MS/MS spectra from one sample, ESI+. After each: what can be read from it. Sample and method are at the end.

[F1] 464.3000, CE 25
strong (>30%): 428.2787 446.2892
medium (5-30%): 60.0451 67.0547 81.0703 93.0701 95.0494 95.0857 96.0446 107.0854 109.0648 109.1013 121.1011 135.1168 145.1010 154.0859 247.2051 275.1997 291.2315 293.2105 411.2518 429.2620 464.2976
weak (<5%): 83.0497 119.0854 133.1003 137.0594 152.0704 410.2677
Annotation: The ion is C26H42NO6+. Estimated probability 0.99.
Peaks:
- 60.0451 C2H6NO+
- 67.0547 C5H7+
- 81.0703 C6H9+
- 83.0497 C5H7O+
- 93.0701 C7H9+
- 95.0494 C6H7O+
- 95.0857 C7H11+
- 96.0446 C5H6NO+
- 107.0854 C8H11+
- 109.0648 C7H9O+
- 109.1013 C8H13+
- 119.0854 C9H11+
- 121.1011 C9H13+
- 133.1003 C10H13+
- 135.1168 C10H15+
- 137.0594 C8H9O2+
- 145.1010 C11H13+
- 152.0704 C8H10NO2+
- 154.0859 C8H12NO2+
- 247.2051 C17H27O+
- 275.1997 C18H27O2+
- 291.2315 C19H31O2+
- 293.2105 C18H29O3+
- 428.2787 C26H38NO4+ (2 H2O lost)
- 446.2892 C26H40NO5+ (H2O lost)
- 464.2976 C26H42NO6+ precursor

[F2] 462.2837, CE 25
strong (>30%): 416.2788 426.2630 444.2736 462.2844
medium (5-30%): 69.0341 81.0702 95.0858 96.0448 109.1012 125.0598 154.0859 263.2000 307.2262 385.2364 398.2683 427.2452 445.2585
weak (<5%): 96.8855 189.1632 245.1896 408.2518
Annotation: The ion is C26H40NO6+. Estimated probability 0.98.
Peaks:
- 69.0341 C4H5O+
- 81.0702 C6H9+
- 95.0858 C7H11+
- 96.0448 C5H6NO+
- 109.1012 C8H13+
- 125.0598 C7H9O2+
- 154.0859 C8H12NO2+
- 189.1632 C14H21+
- 245.1896 C17H25O+
- 263.2000 C17H27O2+
- 307.2262 C19H31O3+
- 398.2683 C25H36NO3+ (CH2O2 + H2O lost)
- 416.2788 C25H38NO4+ (CH2O2 lost)
- 426.2630 C26H36NO4+ (2 H2O lost)
- 444.2736 C26H38NO5+ (H2O lost)
- 445.2585 C26H37O6+ (NH3 lost)
- 462.2844 C26H40NO6+ precursor

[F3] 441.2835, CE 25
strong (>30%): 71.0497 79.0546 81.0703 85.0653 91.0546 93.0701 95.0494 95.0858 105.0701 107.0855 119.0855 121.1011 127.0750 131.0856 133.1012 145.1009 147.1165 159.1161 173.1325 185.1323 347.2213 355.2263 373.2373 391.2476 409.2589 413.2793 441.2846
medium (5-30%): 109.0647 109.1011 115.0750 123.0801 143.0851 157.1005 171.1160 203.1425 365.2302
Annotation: The ion is C24H41O7+. Estimated probability 0.94.
Peaks:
- 71.0497 C4H7O+
- 79.0546 C6H7+
- 81.0703 C6H9+
- 85.0653 C5H9O+
- 91.0546 C7H7+
- 93.0701 C7H9+
- 95.0494 C6H7O+
- 95.0858 C7H11+
- 105.0701 C8H9+
- 107.0855 C8H11+
- 109.0647 C7H9O+
- 109.1011 C8H13+
- 115.0750 C6H11O2+
- 119.0855 C9H11+
- 121.1011 C9H13+
- 123.0801 C8H11O+
- 127.0750 C7H11O2+
- 131.0856 C10H11+
- 133.1012 C10H13+
- 143.0851 C11H11+
- 145.1009 C11H13+
- 147.1165 C11H15+
- 157.1005 C12H13+
- 159.1161 C12H15+
- 171.1160 C13H15+
- 173.1325 C13H17+
- 185.1323 C14H17+
- 203.1425 C14H19O+
- 347.2213 C21H31O4+ (C3H10O3 lost)
- 355.2263 C23H31O3+ (CH10O4 lost)
- 373.2373 C23H33O4+ (CH8O3 lost)
- 391.2476 C23H35O5+ (CH6O2 lost)
- 409.2589 C23H37O6+ (CH4O lost)
- 441.2846 C24H41O7+ precursor

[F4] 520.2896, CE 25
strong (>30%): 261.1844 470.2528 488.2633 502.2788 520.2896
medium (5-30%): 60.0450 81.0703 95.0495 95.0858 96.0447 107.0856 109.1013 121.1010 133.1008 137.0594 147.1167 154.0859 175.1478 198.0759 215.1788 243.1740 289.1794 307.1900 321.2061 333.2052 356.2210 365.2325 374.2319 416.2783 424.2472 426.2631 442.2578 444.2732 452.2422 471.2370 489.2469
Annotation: Precursor ion composition C28H42NO8+; no structure assigned.
Peaks:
- 60.0450 C2H6NO+
- 81.0703 C6H9+
- 95.0495 C6H7O+
- 95.0858 C7H11+
- 96.0447 C5H6NO+
- 107.0856 C8H11+
- 109.1013 C8H13+
- 121.1010 C9H13+
- 133.1008 C10H13+
- 137.0594 C8H9O2+
- 147.1167 C11H15+
- 154.0859 C8H12NO2+
- 175.1478 C13H19+
- 198.0759 C9H12NO4+
- 215.1788 C16H23+
- 243.1740 C17H23O+
- 261.1844 C17H25O2+
- 289.1794 C18H25O3+
- 307.1900 C18H27O4+
- 321.2061 C19H29O4+
- 365.2325 C21H33O5+
- 374.2319 C22H32NO4+
- 424.2472 C26H34NO4+ (C2H8O4 lost)
- 426.2631 C26H36NO4+ (C2H6O4 lost)
- 442.2578 C26H36NO5+ (C2H6O3 lost)
- 452.2422 C27H34NO5+ (CH8O3 lost)
- 470.2528 C27H36NO6+ (CH6O2 lost)
- 471.2370 C27H35O7+ (CH7NO lost)
- 488.2633 C27H38NO7+ (CH4O lost)
- 502.2788 C28H40NO7+ (H2O lost)
- 520.2896 C28H42NO8+ precursor

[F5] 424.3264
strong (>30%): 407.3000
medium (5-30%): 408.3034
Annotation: The ion is C21H46NO7+. Another ion of the same compound would help confirm this. Estimated probability 0.97.
Peaks:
- 407.3000 C21H43O7+ (NH3 lost)

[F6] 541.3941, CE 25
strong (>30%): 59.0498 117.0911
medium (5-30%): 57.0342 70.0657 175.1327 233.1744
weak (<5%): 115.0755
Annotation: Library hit: PPG (9); C27H56O10; [M+H]+; O(CC(C)OCC(C)OCC(C)OCC(C)OCC(C)O)C(C)COC(C)COC(C)COC(C)CO. Isomers are not excluded. Class: Organooxygen compounds.
Peaks:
- 57.0342 C3H5O+
- 59.0498 C3H7O+
- 115.0755 C6H11O2+
- 117.0911 C6H13O2+
- 175.1327 C9H19O3+
- 233.1744 C12H25O4+

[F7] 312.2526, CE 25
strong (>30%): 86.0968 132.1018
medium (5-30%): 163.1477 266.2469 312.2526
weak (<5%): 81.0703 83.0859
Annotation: The ion is C18H34NO3+. Estimated probability 0.99.
Peaks:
- 81.0703 C6H9+
- 83.0859 C6H11+
- 86.0968 C5H12N+
- 132.1018 C6H14NO2+
- 163.1477 C12H19+
- 312.2526 C18H34NO3+ precursor

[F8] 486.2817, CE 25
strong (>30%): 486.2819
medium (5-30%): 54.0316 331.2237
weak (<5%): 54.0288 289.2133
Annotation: The ion is C26H41NNaO6+. Another ion of the same compound would help confirm this. Estimated probability 0.94.
Peaks:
- 54.0316 CH5NNa+
- 289.2133 C17H30NaO2+
- 331.2237 C19H32NaO3+
- 486.2819 C26H41NNaO6+ precursor

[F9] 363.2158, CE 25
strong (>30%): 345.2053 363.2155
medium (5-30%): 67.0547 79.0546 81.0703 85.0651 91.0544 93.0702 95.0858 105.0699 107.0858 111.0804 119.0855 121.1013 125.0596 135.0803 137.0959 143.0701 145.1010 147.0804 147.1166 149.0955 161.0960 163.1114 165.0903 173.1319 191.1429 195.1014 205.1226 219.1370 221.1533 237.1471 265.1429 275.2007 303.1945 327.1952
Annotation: The ion is C21H31O5+. Estimated probability 0.99.
Peaks:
- 67.0547 C5H7+
- 79.0546 C6H7+
- 81.0703 C6H9+
- 85.0651 C5H9O+
- 91.0544 C7H7+
- 93.0702 C7H9+
- 95.0858 C7H11+
- 105.0699 C8H9+
- 107.0858 C8H11+
- 111.0804 C7H11O+
- 119.0855 C9H11+
- 121.1013 C9H13+
- 125.0596 C7H9O2+
- 135.0803 C9H11O+
- 137.0959 C9H13O+
- 143.0701 C7H11O3+
- 145.1010 C11H13+
- 147.0804 C10H11O+
- 147.1166 C11H15+
- 149.0955 C10H13O+
- 161.0960 C11H13O+
- 163.1114 C11H15O+
- 165.0903 C10H13O2+
- 173.1319 C13H17+
- 191.1429 C13H19O+
- 195.1014 C11H15O3+
- 205.1226 C13H17O2+
- 221.1533 C14H21O2+
- 265.1429 C15H21O4+ (C6H10O lost)
- 275.2007 C18H27O2+ (C3H4O3 lost)
- 327.1952 C21H27O3+ (2 H2O lost)
- 345.2053 C21H29O4+ (H2O lost)
- 363.2155 C21H31O5+ precursor

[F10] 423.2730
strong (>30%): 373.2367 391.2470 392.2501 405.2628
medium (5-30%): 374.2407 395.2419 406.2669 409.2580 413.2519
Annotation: The ion is C24H39O6+. Estimated probability 0.96.
Peaks:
- 373.2367 C23H33O4+ (CH6O2 lost)
- 391.2470 C23H35O5+ (CH4O lost)
- 395.2419 C22H35O6+ (C2H4 lost)
- 405.2628 C24H37O5+ (H2O lost)
- 409.2580 C23H37O6+ (CH2 lost)

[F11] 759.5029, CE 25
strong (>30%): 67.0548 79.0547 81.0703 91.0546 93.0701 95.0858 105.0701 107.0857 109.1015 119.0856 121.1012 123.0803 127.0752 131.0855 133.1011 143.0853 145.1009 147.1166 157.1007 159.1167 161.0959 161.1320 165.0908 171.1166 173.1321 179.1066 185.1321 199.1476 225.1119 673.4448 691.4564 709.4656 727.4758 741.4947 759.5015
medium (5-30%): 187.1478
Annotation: Ion formula probably C44H71O10+. Estimated probability 0.70.
Peaks:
- 67.0548 C5H7+
- 79.0547 C6H7+
- 81.0703 C6H9+
- 91.0546 C7H7+
- 93.0701 C7H9+
- 95.0858 C7H11+
- 105.0701 C8H9+
- 107.0857 C8H11+
- 109.1015 C8H13+
- 119.0856 C9H11+
- 121.1012 C9H13+
- 123.0803 C8H11O+
- 127.0752 C7H11O2+
- 131.0855 C10H11+
- 133.1011 C10H13+
- 143.0853 C11H11+
- 145.1009 C11H13+
- 147.1166 C11H15+
- 157.1007 C12H13+
- 159.1167 C12H15+
- 161.0959 C11H13O+
- 161.1320 C12H17+
- 165.0908 C10H13O2+
- 171.1166 C13H15+
- 173.1321 C13H17+
- 179.1066 C11H15O2+
- 185.1321 C14H17+
- 187.1478 C14H19+
- 199.1476 C15H19+
- 225.1119 C12H17O4+
- 673.4448 C43H61O6+ (CH10O4 lost)
- 691.4564 C43H63O7+ (CH8O3 lost)
- 741.4947 C44H69O9+ (H2O lost)
- 759.5015 C44H71O10+ precursor

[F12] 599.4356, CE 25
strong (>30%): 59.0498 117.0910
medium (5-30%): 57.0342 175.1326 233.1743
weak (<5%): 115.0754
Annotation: Neutral formula C30H62O11 ([M+H]+); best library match PPG (10), SMILES CC(O)COC(C)COC(C)COC(C)COC(C)COC(C)COC(C)COC(C)COC(C)COC(C)CO.
Peaks:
- 57.0342 C3H5O+
- 59.0498 C3H7O+
- 115.0754 C6H11O2+
- 117.0910 C6H13O2+
- 175.1326 C9H19O3+
- 233.1743 C12H25O4+

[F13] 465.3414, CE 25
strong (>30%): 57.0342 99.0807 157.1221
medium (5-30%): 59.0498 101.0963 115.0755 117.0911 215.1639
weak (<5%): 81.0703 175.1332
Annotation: The ion is C24H49O8+. Likely class: Organooxygen compounds. Estimated probability 0.99.
Peaks:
- 57.0342 C3H5O+
- 59.0498 C3H7O+
- 81.0703 C6H9+
- 99.0807 C6H11O+
- 101.0963 C6H13O+
- 115.0755 C6H11O2+
- 117.0911 C6H13O2+
- 157.1221 C9H17O2+
- 175.1332 C9H19O3+
- 215.1639 C12H23O3+

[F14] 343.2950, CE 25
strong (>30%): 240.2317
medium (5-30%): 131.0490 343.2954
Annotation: The ion is C19H39N2O3+. Likely class: Carboxylic acids and derivatives. Estimated probability 1.00.
Peaks:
- 131.0490 C9H7O+
- 240.2317 C15H30NO+
- 343.2954 C19H39N2O3+ precursor

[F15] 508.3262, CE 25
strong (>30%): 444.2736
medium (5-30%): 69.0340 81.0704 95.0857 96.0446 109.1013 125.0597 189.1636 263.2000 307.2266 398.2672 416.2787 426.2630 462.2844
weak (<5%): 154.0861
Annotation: Ion formula probably C28H46NO7+. Estimated probability 0.89.
Peaks:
- 69.0340 C4H5O+
- 81.0704 C6H9+
- 95.0857 C7H11+
- 96.0446 C5H6NO+
- 109.1013 C8H13+
- 125.0597 C7H9O2+
- 154.0861 C8H12NO2+
- 189.1636 C14H21+
- 263.2000 C17H27O2+
- 307.2266 C19H31O3+
- 416.2787 C25H38NO4+ (C3H8O3 lost)
- 426.2630 C26H36NO4+ (C2H10O3 lost)
- 444.2736 C26H38NO5+ (C2H8O2 lost)
- 462.2844 C26H40NO6+ (C2H6O lost)

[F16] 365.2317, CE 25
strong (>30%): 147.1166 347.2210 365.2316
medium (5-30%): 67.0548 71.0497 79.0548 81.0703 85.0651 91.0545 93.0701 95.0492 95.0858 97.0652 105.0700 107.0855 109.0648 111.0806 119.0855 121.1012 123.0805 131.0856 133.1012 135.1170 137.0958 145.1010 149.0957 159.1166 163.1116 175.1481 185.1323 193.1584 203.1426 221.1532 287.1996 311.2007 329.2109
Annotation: The ion is C21H33O5+. Estimated probability 1.00.
Peaks:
- 67.0548 C5H7+
- 71.0497 C4H7O+
- 79.0548 C6H7+
- 81.0703 C6H9+
- 85.0651 C5H9O+
- 91.0545 C7H7+
- 93.0701 C7H9+
- 95.0492 C6H7O+
- 95.0858 C7H11+
- 97.0652 C6H9O+
- 105.0700 C8H9+
- 107.0855 C8H11+
- 109.0648 C7H9O+
- 111.0806 C7H11O+
- 119.0855 C9H11+
- 121.1012 C9H13+
- 123.0805 C8H11O+
- 131.0856 C10H11+
- 133.1012 C10H13+
- 135.1170 C10H15+
- 137.0958 C9H13O+
- 145.1010 C11H13+
- 147.1166 C11H15+
- 149.0957 C10H13O+
- 159.1166 C12H15+
- 163.1116 C11H15O+
- 175.1481 C13H19+
- 185.1323 C14H17+
- 193.1584 C13H21O+
- 203.1426 C14H19O+
- 221.1532 C14H21O2+
- 311.2007 C21H27O2+ (3 H2O lost)
- 329.2109 C21H29O3+ (2 H2O lost)
- 347.2210 C21H31O4+ (H2O lost)
- 365.2316 C21H33O5+ precursor

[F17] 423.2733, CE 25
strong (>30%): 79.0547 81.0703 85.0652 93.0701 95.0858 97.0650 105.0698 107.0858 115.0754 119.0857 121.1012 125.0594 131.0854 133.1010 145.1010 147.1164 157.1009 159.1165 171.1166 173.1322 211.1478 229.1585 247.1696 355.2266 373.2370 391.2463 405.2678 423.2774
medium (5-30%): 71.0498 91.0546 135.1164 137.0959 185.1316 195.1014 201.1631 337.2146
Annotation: The ion is C24H39O6+. Estimated probability 0.97.
Peaks:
- 71.0498 C4H7O+
- 79.0547 C6H7+
- 81.0703 C6H9+
- 85.0652 C5H9O+
- 91.0546 C7H7+
- 93.0701 C7H9+
- 95.0858 C7H11+
- 97.0650 C6H9O+
- 105.0698 C8H9+
- 107.0858 C8H11+
- 115.0754 C6H11O2+
- 119.0857 C9H11+
- 121.1012 C9H13+
- 125.0594 C7H9O2+
- 131.0854 C10H11+
- 133.1010 C10H13+
- 135.1164 C10H15+
- 137.0959 C9H13O+
- 145.1010 C11H13+
- 147.1164 C11H15+
- 157.1009 C12H13+
- 159.1165 C12H15+
- 171.1166 C13H15+
- 173.1322 C13H17+
- 185.1316 C14H17+
- 195.1014 C11H15O3+
- 201.1631 C15H21+
- 211.1478 C16H19+
- 229.1585 C16H21O+
- 247.1696 C16H23O2+
- 355.2266 C23H31O3+ (CH8O3 lost)
- 373.2370 C23H33O4+ (CH6O2 lost)
- 423.2774 C24H39O6+ precursor

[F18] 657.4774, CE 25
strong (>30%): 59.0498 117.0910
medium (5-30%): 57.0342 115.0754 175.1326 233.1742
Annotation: Best structure, with high confidence: PPG (11), CC(O)COC(C)COC(C)COC(C)COC(C)COC(C)COC(C)COC(C)COC(C)COC(C)COC(C)CO (C33H68O12, [M+H]+). Estimated probability 0.92.
Structure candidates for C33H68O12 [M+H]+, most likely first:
- PPG (11), CC(O)COC(C)COC(C)COC(C)COC(C)COC(C)COC(C)COC(C)COC(C)COC(C)COC(C)CO (0.92)
- not listed (0.08)
Peaks:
- 57.0342 C3H5O+
- 59.0498 C3H7O+
- 115.0754 C6H11O2+
- 117.0910 C6H13O2+
- 175.1326 C9H19O3+
- 233.1742 C12H25O4+
